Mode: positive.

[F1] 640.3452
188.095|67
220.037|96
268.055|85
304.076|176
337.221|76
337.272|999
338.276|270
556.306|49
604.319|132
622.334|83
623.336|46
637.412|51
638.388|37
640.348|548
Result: Ion C29H55NO12P+, likely [M+H]+ of C29H54NO12P; structure open. Likely class: Glycerophospholipids. (p = 0.93). RT 409 s.
Fragment ions: 268.055: C8H15NO7P+ | 337.221: C16H33O7+ | 337.272: C21H37O3+ | 604.319: C29H51NO10P+ (loss of 2 H2O) | 622.334: C29H53NO11P+ (loss of H2O) | 640.348: precursor
Ranked candidates for C29H54NO12P [M+H]+: CCCCCC=CCC=CCCCCCCCC(=O)OC(CO)COP(=O)(O)OCCNCC1(O)OCC(O)C(O)C1O: 0.19 | CCCCCC=CCC=CCCCCCCCC(=O)OCC(O)COP(=O)(O)OCCNCC1(O)OCC(O)C(O)C1O: 0.18 | not listed: 0.63

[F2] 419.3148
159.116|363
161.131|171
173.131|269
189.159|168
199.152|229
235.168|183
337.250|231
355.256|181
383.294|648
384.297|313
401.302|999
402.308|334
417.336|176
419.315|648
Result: The ion is C26H43O4+. Likely class: Steroids and steroid derivatives. (p = 1.00). RT 422 s.
Fragment ions: 159.116: C12H15+ | 161.131: C12H17+ | 173.131: C13H17+ | 235.168: C15H23O2+ | 337.250: C24H33O+ (loss of C2H10O3) | 383.294: C26H39O2+ (loss of 2 H2O) | 401.302: C26H41O3+ (loss of H2O) | 419.315: precursor

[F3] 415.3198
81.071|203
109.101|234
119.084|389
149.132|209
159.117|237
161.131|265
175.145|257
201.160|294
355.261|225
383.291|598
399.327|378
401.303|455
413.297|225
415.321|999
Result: Tentative composition C27H43O3+. (p = 0.65). RT 399 s.
Fragment ions: 109.101: C8H13+ | 119.084: C9H11+ | 149.132: C11H17+ | 159.117: C12H15+ | 161.131: C12H17+ | 355.261: C24H35O2+ (loss of C3H8O) | 383.291: C26H39O2+ (loss of CH4O) | 401.303: C26H41O3+ (loss of CH2) | 415.321: precursor

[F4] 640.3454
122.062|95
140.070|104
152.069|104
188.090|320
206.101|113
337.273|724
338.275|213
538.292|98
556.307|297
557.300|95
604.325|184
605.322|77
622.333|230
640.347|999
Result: Ion C29H55NO12P+, likely [M+H]+ of C29H54NO12P; structure open. Likely class: Glycerophospholipids. (p = 0.96). RT 418 s.
Fragment ions: 140.070: C7H10NO2+ | 152.069: C8H10NO2+ | 188.090: C8H14NO4+ | 206.101: C8H16NO5+ | 337.273: C21H37O3+ | 604.325: C29H51NO10P+ (loss of 2 H2O) | 622.333: C29H53NO11P+ (loss of H2O) | 640.347: precursor
Ranked candidates for C29H54NO12P [M+H]+: CCCCCC=CCC=CCCCCCCCC(=O)OCC(O)COP(=O)(O)OCCNCC1(O)OCC(O)C(O)C1O: 0.44 | CCCCCC=CCC=CCCCCCCCC(=O)OC(CO)COP(=O)(O)OCCNCC1(O)OCC(O)C(O)C1O: 0.27 | Hexosyl LPE 18:2, CCCCCC=CCC=CCCCCCCCC(=O)OC(CO)COP(=O)(O)OCCNC1OC(CO)C(O)C(O)C1O: 0.06 | not listed: 0.23

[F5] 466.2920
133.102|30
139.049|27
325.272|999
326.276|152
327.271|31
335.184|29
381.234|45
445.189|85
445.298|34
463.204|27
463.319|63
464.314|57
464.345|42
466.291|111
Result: Level 3: LPE 17:1 | C22H44NO7P | [M+H]+. RT 421 s.
Fragment ions: 325.272: C20H37O3+ | 466.291: precursor

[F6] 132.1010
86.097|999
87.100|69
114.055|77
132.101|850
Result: Ion C6H14NO2+, likely [M+H]+ of C6H13NO2; structure open. Likely class: Carboxylic acids and derivatives. (p = 0.99). RT 418 s.
Fragment ions: 86.097: C5H12N+ (loss of CH2O2) | 132.101: precursor
Ranked candidates for C6H13NO2 [M+H]+: 2-(propylamino)propanoic acid, CCCNC(C)C(=O)O: 0.07 | Leucine, CC(C)CC(N)C(=O)O: 0.07 | not listed: 0.86

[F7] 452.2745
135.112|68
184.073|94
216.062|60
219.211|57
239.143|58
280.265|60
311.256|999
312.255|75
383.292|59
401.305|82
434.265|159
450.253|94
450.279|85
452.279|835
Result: The ion is C21H43NO7P+. Likely class: Glycerophospholipids. (p = 0.98). RT 411 s.
Fragment ions: 184.073: C5H15NO4P+ | 216.062: C5H15NO6P+ | 219.211: C16H27+ | 239.143: C17H19O+ | 311.256: C19H35O3+ | 434.265: C21H41NO6P+ (loss of H2O) | 452.279: precursor

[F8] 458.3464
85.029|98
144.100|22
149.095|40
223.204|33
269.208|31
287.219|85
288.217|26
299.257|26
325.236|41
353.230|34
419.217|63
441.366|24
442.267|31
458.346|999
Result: Level 3: CAR 18:1;O2 | C25H47NO6 | [M+H]+. RT 416 s.
Fragment ions: 85.029: C4H5O2+ | 144.100: C7H14NO2+ | 149.095: C10H13O+ | 223.204: C15H27O+ | 269.208: C16H29O3+ | 287.219: C16H31O4+ | 288.217: C15H30NO4+ | 299.257: C18H35O3+ | 325.236: C19H33O4+ | 458.346: precursor

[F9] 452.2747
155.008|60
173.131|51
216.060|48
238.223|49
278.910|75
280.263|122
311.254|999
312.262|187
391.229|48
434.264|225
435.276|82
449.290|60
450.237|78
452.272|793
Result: [M+H]+ of LPE 16:1, C21H42NO7P (rule-based lipid annotation). RT 410 s.
Fragment ions: 155.008: C3H8O5P+ | 173.131: C13H17+ | 280.263: C18H34NO+ | 434.264: C21H41NO6P+ (loss of H2O) | 452.272: precursor

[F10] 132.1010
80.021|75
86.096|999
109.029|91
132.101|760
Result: Ion C6H14NO2+, likely [M+H]+ of C6H13NO2; structure open. Likely class: Carboxylic acids and derivatives. (p = 0.96). RT 405 s.
Fragment ions: 86.096: C5H12N+ (loss of CH2O2) | 132.101: precursor
Ranked candidates for C6H13NO2 [M+H]+: Isoleucine, CCC(C)C(N)C(=O)O: 0.25 | Leucine, CC(C)CC(N)C(=O)O: 0.04 | not listed: 0.71

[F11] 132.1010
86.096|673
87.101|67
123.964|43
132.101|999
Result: Ion C6H14NO2+, likely [M+H]+ of C6H13NO2; structure open. Likely class: Carboxylic acids and derivatives. (p = 0.98). RT 416 s.
Fragment ions: 86.096: C5H12N+ (loss of CH2O2) | 132.101: precursor
Ranked candidates for C6H13NO2 [M+H]+: Isoleucine, CCC(C)C(N)C(=O)O: 0.30 | Leucine, CC(C)CC(N)C(=O)O: 0.05 | not listed: 0.65

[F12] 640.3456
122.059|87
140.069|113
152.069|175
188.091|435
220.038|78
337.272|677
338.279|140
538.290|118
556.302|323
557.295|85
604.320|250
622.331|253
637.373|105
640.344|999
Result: Ion C29H55NO12P+, likely [M+H]+ of C29H54NO12P; structure open. Likely class: Glycerophospholipids. (p = 0.95). RT 420 s.
Fragment ions: 122.059: C7H8NO+ | 140.069: C7H10NO2+ | 152.069: C8H10NO2+ | 188.091: C8H14NO4+ | 337.272: C21H37O3+ | 338.279: C17H41NO3P+ | 538.290: C28H45NO7P+ | 556.302: C28H47NO8P+ (loss of CH8O4) | 604.320: C29H51NO10P+ (loss of 2 H2O) | 622.331: C29H53NO11P+ (loss of H2O) | 640.344: precursor
Ranked candidates for C29H54NO12P [M+H]+: CCCCCC=CCC=CCCCCCCCC(=O)OCC(O)COP(=O)(O)OCCNCC1(O)OCC(O)C(O)C1O: 0.44 | CCCCCC=CCC=CCCCCCCCC(=O)OC(CO)COP(=O)(O)OCCNCC1(O)OCC(O)C(O)C1O: 0.27 | Hexosyl LPE 18:2, CCCCCC=CCC=CCCCCCCCC(=O)OC(CO)COP(=O)(O)OCCNC1OC(CO)C(O)C(O)C1O: 0.06 | not listed: 0.23

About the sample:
Organism or sample type: Mus musculus
MS platform: maXis
Preparation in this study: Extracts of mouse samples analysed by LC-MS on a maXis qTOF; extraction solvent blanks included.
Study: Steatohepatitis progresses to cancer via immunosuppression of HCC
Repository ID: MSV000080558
